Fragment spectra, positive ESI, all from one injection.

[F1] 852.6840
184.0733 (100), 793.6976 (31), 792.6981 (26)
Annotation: Level 3: PC O-42:4 | C50H94NO7P | [M+H]+. Sum composition; the individual chains are not resolved. Retention 1449 s.
Peaks: 184.0733 C5H15NO4P+

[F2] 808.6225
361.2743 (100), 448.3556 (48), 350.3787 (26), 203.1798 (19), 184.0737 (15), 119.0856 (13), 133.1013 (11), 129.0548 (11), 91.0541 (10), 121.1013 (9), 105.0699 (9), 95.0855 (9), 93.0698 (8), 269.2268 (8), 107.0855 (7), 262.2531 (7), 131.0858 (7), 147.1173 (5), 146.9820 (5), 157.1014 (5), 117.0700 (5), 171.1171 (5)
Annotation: Composition C47H87NO7P+; not identified further. Retention 1449 s.
Peaks: 448.3556 C24H51NO4P+ | 361.2743 C23H37O3+ | 350.3787 C24H48N+ | 269.2268 C20H29+ | 262.2531 C18H32N+ | 203.1798 C15H23+ | 184.0737 C5H15NO4P+ | 171.1171 C13H15+ | 157.1014 C12H13+ | 147.1173 C11H15+ | 133.1013 C10H13+ | 131.0858 C10H11+ | 129.0548 C6H9O3+ | 121.1013 C9H13+ | 119.0856 C9H11+ | 117.0700 C9H9+ | 107.0855 C8H11+ | 105.0699 C8H9+ | 95.0855 C7H11+ | 93.0698 C7H9+ | 91.0541 C7H7+

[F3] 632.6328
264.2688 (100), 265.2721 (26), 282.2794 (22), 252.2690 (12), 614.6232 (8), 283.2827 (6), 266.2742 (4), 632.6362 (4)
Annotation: Cer 18:1;O2/24:0, C42H83NO3, [M+H-H2O]+; ceramide by its class-specific fragments. Retention 1469 s.
Peaks: 632.6362 C42H82NO2+ (precursor) | 614.6232 C42H80NO+ loss of H2O | 282.2794 C18H36NO+ | 264.2688 C18H34N+ | 252.2690 C17H34N+

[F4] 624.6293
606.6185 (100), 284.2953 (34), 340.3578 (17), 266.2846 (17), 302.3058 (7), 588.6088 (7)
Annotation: [M+H]+ of Cer 40:0;O2, C40H81NO3; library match, given at the level the spectrum supports. Only the total of carbons and double bonds is known. Retention 1490 s.
Peaks: 606.6185 C40H80NO2+ loss of H2O | 588.6088 C40H78NO+ loss of 2 H2O | 340.3578 C22H46NO+ | 302.3058 C18H40NO2+ | 284.2953 C18H38NO+ | 266.2846 C18H36N+

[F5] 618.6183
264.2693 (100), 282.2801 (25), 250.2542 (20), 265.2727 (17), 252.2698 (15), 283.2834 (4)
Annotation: [M+H-H2O]+ of Cer 18:1;O2/23:0, C41H81NO3 (rule-based lipid annotation). Retention 1497 s.
Peaks: 282.2801 C18H36NO+ | 264.2693 C18H34N+ | 252.2698 C17H34N+ | 250.2542 C17H32N+

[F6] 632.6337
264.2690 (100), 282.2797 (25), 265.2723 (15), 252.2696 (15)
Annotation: [M+H-H2O]+ of Cer 18:1;O2/24:0, C42H83NO3 (rule-based lipid annotation). Retention 1517 s.
Peaks: 282.2797 C18H36NO+ | 264.2690 C18H34N+ | 252.2696 C17H34N+

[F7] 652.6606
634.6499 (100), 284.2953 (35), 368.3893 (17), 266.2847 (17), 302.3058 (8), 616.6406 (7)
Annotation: Cer 42:0;O2, C42H85NO3, [M+H]+ (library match). Sum composition; the individual chains are not resolved. Retention 1535 s.
Peaks: 634.6499 C42H84NO2+ loss of H2O | 616.6406 C42H82NO+ loss of 2 H2O | 368.3893 C24H50NO+ | 302.3058 C18H40NO2+ | 284.2953 C18H38NO+ | 266.2847 C18H36N+

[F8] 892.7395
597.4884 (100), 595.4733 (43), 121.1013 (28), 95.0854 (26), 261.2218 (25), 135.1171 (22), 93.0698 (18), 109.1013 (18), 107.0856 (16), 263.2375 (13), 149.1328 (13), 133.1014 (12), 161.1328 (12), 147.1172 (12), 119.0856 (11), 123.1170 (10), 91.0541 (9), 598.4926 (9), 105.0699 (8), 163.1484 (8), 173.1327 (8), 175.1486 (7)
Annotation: [M+NH4]+ of TG 54:8, C57H94O6 (rule-based lipid annotation). Only the total of carbons and double bonds is known. Retention 1563 s.
Peaks: 597.4884 C39H65O4+ | 595.4733 C39H63O4+ | 263.2375 C18H31O+ | 261.2218 C18H29O+ | 175.1486 C13H19+ | 173.1327 C13H17+ | 163.1484 C12H19+ | 161.1328 C12H17+ | 149.1328 C11H17+ | 147.1172 C11H15+ | 135.1171 C10H15+ | 133.1014 C10H13+ | 123.1170 C9H15+ | 121.1013 C9H13+ | 119.0856 C9H11+ | 109.1013 C8H13+ | 107.0856 C8H11+ | 105.0699 C8H9+ | 95.0854 C7H11+ | 93.0698 C7H9+ | 91.0541 C7H7+

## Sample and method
Organism or sample type: Homo sapiens
MS platform: LTQ Velos ETD
Material: blood plasma
Clinical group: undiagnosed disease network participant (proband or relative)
Method: LC-MS/MS lipidomics positive mode
Study: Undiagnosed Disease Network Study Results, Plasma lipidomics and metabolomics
